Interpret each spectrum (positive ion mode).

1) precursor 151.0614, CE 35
ms2 = {89.060: 113, 94.040: (490, "C4H4N3+ (C2H3NO lost)"), 110.035: (1000, "C4H4N3O+ (C2H3N lost)"), 110.060: 339, 112.051: (129, "C4H6N3O+ (C2HN lost)"), 122.060: 55, 123.044: 43, 123.055: 61, 123.080: 98, 124.039: 73, 128.046: 221, 151.061: (41, "precursor")}
What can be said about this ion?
The ion is C6H7N4O+.

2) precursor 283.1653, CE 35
ms2 = {100.076: (155, "C5H10NO+"), 134.096: (45, "C9H12N+"), 169.133: (1000, "C9H17N2O+"), 170.137: 53}
Annotation?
The ion is C14H23N2O4+.

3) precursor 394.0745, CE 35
ms2 = {218.042: (1000, "C9H9NNaO4+"), 219.046: 61}
Which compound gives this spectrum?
Ion C15H17NNaO10+, likely [M+Na]+ of C15H17NO10; structure open.
Ranked candidates for C15H17NO10 [M+Na]+: O=C(O)CNC(=O)c1ccccc1OC1OC(C(=O)O)C(O)C(O)C1O: 20%; salicyluric beta-glucuronide, O=C(CNC(=O)c1ccccc1O)OC1OC(C(=O)O)C(O)C(O)C1O: 4%; something else: 76%

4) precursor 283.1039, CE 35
ms2 = {134.096: (99, "C9H12N+"), 151.061: (1000, "C6H7N4O+"), 152.066: 43, 211.136: 44}
Identity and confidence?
Ion C11H15N4O5+, likely [M+H]+ of C11H14N4O5; structure open. Likely class: Purine nucleosides.
Ranked candidates for C11H14N4O5 [M+H]+: 1-Methylinosine, Cn1cnc2c(ncn2C2OC(CO)C(O)C2O)c1=O: 14%; 6-O-methylinosine, COc1ncnc2c1ncn2C1OC(CO)C(O)C1O: 9%; something else: 77%

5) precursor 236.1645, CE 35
ms2 = {115.964: 186, 126.055: (69, "C6H8NO2+"), 156.990: 75, 179.107: (116, "C11H15O2+ (C3H7N lost)"), 190.086: 48, 194.096: 203, 195.921: 83, 212.970: 72, 213.932: 282, 218.048: 86, 218.081: 117, 218.117: 78, 218.154: (1000, "C14H20NO+ (H2O lost)"), 219.113: 57, 219.138: (45, "C14H19O2+ (NH3 lost)"), 219.158: 75, 230.981: 52, 231.942: 57}
Identity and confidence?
The ion is C14H22NO2+.

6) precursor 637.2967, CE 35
ms2 = {258.185: (1000, "C17H24NO+"), 259.189: 101, 434.217: (552, "C23H32NO7+"), 435.220: 81, 462.192: 179}
Which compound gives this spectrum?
Ion C31H45N2O12+, likely [M+H]+ of C31H44N2O12; structure open.

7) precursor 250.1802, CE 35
ms2 = {85.029: (239, "C4H5O2+"), 91.054: (418, "C7H7+"), 148.112: (105, "C10H14N+"), 149.023: 139, 149.060: (194, "C9H9O2+"), 158.118: (1000, "C8H16NO2+ (C7H8 lost)"), 164.038: 92, 167.034: 140, 192.102: (350, "C11H14NO2+ (C4H10 lost)"), 193.122: (94, "C12H17O2+ (C3H7N lost)"), 226.954: 99, 227.996: 111, 232.061: 194, 232.097: 217, 232.133: 88, 232.170: (407, "C15H22NO+ (H2O lost)"), 233.092: 63, 233.117: 115}
Identity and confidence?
The ion is C15H24NO2+.

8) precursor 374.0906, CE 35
ms2 = {156.048: (210, "C7H10NOS+"), 197.081: (54, "C10H13O4+"), 198.058: (1000, "C9H12NO2S+"), 198.112: (136, "C10H16NO3+"), 199.062: 65, 309.181: 60, 357.202: 62}
What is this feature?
Ion C15H20NO8S+, likely [M+H]+ of C15H19NO8S; structure open.
Ranked candidates for C15H19NO8S [M+H]+: CSc1cc(NC(C)=O)ccc1OC1OC(C(=O)O)C(O)C(O)C1O: 45%; CSc1cc(OC2OC(C(=O)O)C(O)C(O)C2O)ccc1NC(C)=O (in silico): 3%; something else: 52%

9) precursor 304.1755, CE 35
ms2 = {85.028: (116, "C4H5O2+"), 101.023: (150, "C4H5O3+"), 119.034: (49, "C4H7O4+"), 203.055: (1000, "C8H11O6+"), 204.058: 46, 245.102: (70, "C11H17O6+ (C3H9N lost)"), 262.129: (61, "C11H20NO6+ (C3H6 lost)")}
What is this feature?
The ion is C14H26NO6+.

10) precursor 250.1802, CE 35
ms2 = {136.076: (1000, "C8H10NO+"), 137.079: 62, 186.022: 95, 188.071: 47, 193.122: (117, "C12H17O2+ (C3H7N lost)"), 210.007: 47, 228.018: 91, 232.027: 69, 232.097: 67, 232.133: 151, 232.169: (214, "C15H22NO+ (H2O lost)"), 233.092: 44, 235.120: 51}
What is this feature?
The ion is C15H24NO2+.

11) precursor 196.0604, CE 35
ms2 = {121.028: (1000, "C7H5O2+ (C2H5NO2 lost)"), 122.032: 50}
Which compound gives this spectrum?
The ion is C9H10NO4+.

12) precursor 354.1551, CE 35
ms2 = {151.039: (1000, "C8H7O3+"), 152.042: 67, 211.060: (176, "C10H11O5+"), 295.081: (155, "C14H15O7+ (C3H9N lost)")}
What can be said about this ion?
The ion is C17H24NO7+.

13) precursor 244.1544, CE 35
ms2 = {83.049: (76, "C5H7O+"), 85.029: (306, "C4H5O2+"), 185.081: (1000, "C9H13O4+ (C3H9N lost)"), 186.084: 78, 198.113: (53, "C10H16NO3+ (C2H6O lost)"), 203.082: 143, 221.985: 60, 227.092: 134}
Identity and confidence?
The ion is C12H22NO4+. Likely class: Fatty Acyls.

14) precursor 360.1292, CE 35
ms2 = {121.065: (134, "C8H9O+"), 149.060: (1000, "C9H9O2+"), 167.070: (184, "C9H11O3+"), 184.073: 140, 184.097: (141, "C9H14NO3+"), 185.021: 229, 191.070: (175, "C11H11O3+"), 233.081: (198, "C13H13O4+"), 245.081: (136, "C14H13O4+"), 265.107: (177, "C14H17O5+ (CH5NO4 lost)"), 275.048: 171, 283.118: (157, "C14H19O6+ (CH3NO3 lost)"), 289.070: (250, "C15H13O6+ (H9NO3 lost)"), 303.141: 151, 307.081: (939, "C15H15O7+ (2 H2O + NH3 lost)"), 325.092: (491, "C15H17O8+ (H2O + NH3 lost)"), 343.102: (164, "C15H19O9+ (NH3 lost)"), 344.043: 154}
Which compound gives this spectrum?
Ion C15H22NO9+, likely [M+NH4]+ of C15H18O9; structure open.

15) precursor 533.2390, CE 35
ms2 = {246.145: (95, "C10H20N3O4+"), 281.124: 212, 288.101: 1000, 289.105: 71, 384.134: (118, "C15H22N5O5S+"), 394.208: 62, 402.144: (440, "C15H24N5O6S+"), 412.219: 219, 420.155: 106, 436.186: 363, 444.191: (69, "C18H30N5O6S+ (C3H7NO2 lost)"), 447.154: (82, "C17H27N4O8S+ (C4H10N2 lost)"), 487.233: (60, "C20H35N6O6S+ (CH2O2 lost)"), 488.216: (130, "C20H34N5O7S+ (CH3NO lost)"), 498.201: (100, "C21H32N5O7S+ (H2O + NH3 lost)"), 515.228: (279, "C21H35N6O7S+ (H2O lost)"), 516.211: (602, "C21H34N5O8S+ (NH3 lost)"), 517.215: 86}
Which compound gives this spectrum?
Ion C21H37N6O8S+, likely [M+H]+ of C21H36N6O8S; structure open.

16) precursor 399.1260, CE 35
ms2 = {199.021: (58, "C6H8NaO6+"), 223.094: (1000, "C10H16NaO4+"), 224.098: 56, 381.116: (61, "C16H22NaO9+ (H2O lost)"), 382.150: 72}
Best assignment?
Ion C16H24NaO10+, likely [M+Na]+ of C16H24O10; structure open.

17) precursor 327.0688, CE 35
ms2 = {151.037: (1000, "C6H8NaO3+"), 152.040: 148, 194.104: 513, 195.108: 609, 196.111: 42, 199.021: (281, "C6H8NaO6+"), 200.025: 42, 287.011: 67}
Best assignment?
Ion C12H16NaO9+, likely [M+Na]+ of C12H16O9; structure open.
Ranked candidates for C12H16O9 [M+Na]+: CC1=C(OC2OC(C(=O)O)C(O)C(O)C2O)C(=O)C(C)O1 (in silico): 11%; something else: 89%

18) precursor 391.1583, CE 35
ms2 = {191.037: 57, 215.125: (1000, "C9H20NaO4+"), 216.129: 67}
What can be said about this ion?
Ion C15H28NaO10+, likely [M+Na]+ of C15H28O10; structure open.

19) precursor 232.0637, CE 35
ms2 = {121.065: (309, "C8H9O+"), 152.107: (1000, "C9H14NO+ from *Oc1ccc(CCNC)cc1"), 153.110: 59, 171.064: (61, "C8H11O4+ (CH3NS lost)"), 201.022: (72, "C8H9O4S+ (CH5N lost)")}
Identity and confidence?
Best structure, with high confidence: N-Methyltyramine sulfate, CNCCc1ccc(OS(=O)(=O)O)cc1 (C9H13NO4S, [M+H]+).
Ranked candidates for C9H13NO4S [M+H]+: N-Methyltyramine sulfate, CNCCc1ccc(OS(=O)(=O)O)cc1: 90%; something else: 10%

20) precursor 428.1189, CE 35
ms2 = {177.055: (1000, "C10H9O3+"), 178.058: 74, 348.954: 48, 353.086: (243, "C16H17O9+ (C2H5NO2 lost)"), 367.982: 45, 384.040: 53, 409.195: 55}
What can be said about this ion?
The ion is C18H22NO11+. Likely class: Carboxylic acids and derivatives.
